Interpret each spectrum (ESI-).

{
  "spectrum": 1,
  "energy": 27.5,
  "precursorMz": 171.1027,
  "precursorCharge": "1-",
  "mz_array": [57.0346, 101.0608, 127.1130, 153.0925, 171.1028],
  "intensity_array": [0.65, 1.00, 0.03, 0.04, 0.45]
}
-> The ion is C9H15O3-. Confidence 1.00.
Fragment ions: 171.1028 = precursor; 101.0608 = C5H9O2-; 57.0346 = C3H5O-

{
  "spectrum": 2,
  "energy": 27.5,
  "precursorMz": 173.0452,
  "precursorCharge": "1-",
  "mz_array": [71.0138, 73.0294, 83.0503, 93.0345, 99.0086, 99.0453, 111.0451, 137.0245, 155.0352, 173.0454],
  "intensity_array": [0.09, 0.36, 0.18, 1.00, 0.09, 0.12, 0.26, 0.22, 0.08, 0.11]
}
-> Ion C7H9O5-, likely [M-H]- of C7H10O5; structure open. Confidence 0.99.
Ranked candidates for C7H10O5 [M-H]-: shikimic acid, O=C(O)C1=CC(O)C(O)C(O)C1 0.39; CC1OC(C(=O)O)=CC(O)C1O 0.05; other 0.56
Fragment ions: 173.0454 = precursor; 155.0352 = C7H7O4-; 137.0245 = C7H5O3-; 111.0451 = C6H7O2-; 99.0453 = C5H7O2-; 99.0086 = C4H3O3-; 93.0345 = C6H5O-; 83.0503 = C5H7O-; 73.0294 = C3H5O2-; 71.0138 = C3H3O2-

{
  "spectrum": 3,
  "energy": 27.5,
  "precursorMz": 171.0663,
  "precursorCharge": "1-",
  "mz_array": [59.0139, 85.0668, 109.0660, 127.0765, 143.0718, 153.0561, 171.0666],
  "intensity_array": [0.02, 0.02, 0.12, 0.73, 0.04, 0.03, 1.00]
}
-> Ion C8H11O4-, likely [M-H]- of C8H12O4; structure open. Confidence 0.88.
Ranked candidates for C8H12O4 [M-H]-: 1,2-Cyclohexanedicarboxylic acid, O=C(O)C1CCCCC1C(=O)O 0.11; other 0.89
Fragment ions: 171.0666 = precursor; 153.0561 = C8H9O3-; 143.0718 = C7H11O3-; 127.0765 = C7H11O2-; 109.0660 = C7H9O-

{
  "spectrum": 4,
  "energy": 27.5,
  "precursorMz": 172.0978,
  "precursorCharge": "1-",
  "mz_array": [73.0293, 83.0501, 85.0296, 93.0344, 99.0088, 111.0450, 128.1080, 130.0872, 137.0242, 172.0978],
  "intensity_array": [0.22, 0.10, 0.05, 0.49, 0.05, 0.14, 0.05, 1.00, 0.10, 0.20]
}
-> Ion C8H14NO3-, likely [M-H]- of C8H15NO3; structure open. Class: Carboxylic acids and derivatives. Confidence 0.97.
Ranked candidates for C8H15NO3 [M-H]-: N-acetyl-l-leucine, CC(=O)NC(CC(C)C)C(=O)O 0.06; N-acetyl-d-norleucine, CCCCC(NC(C)=O)C(=O)O 0.06; N-Acetyl-allo-isoleucine, CCC(C)C(NC(C)=O)C(=O)O 0.05; other 0.83
Fragment ions: 172.0978 = precursor; 130.0872 = C6H12NO2-; 128.1080 = C7H14NO-; 111.0450 = C6H7O2-; 99.0088 = C4H3O3-; 93.0344 = C6H5O-; 85.0296 = C4H5O2-; 83.0501 = C5H7O-; 73.0293 = C3H5O2-

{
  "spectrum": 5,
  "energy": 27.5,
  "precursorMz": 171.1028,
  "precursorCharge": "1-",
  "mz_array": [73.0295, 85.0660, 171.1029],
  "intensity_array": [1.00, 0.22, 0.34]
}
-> The ion is C9H15O3-. Confidence 0.99.
Fragment ions: 171.1029 = precursor; 85.0660 = C5H9O-; 73.0295 = C3H5O2-

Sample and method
Source given for the study: Illicium henryi
Instrument: Q Exactive
Project: Reference metabolome of Illicium henryi, several tissues, redundant spectra removed
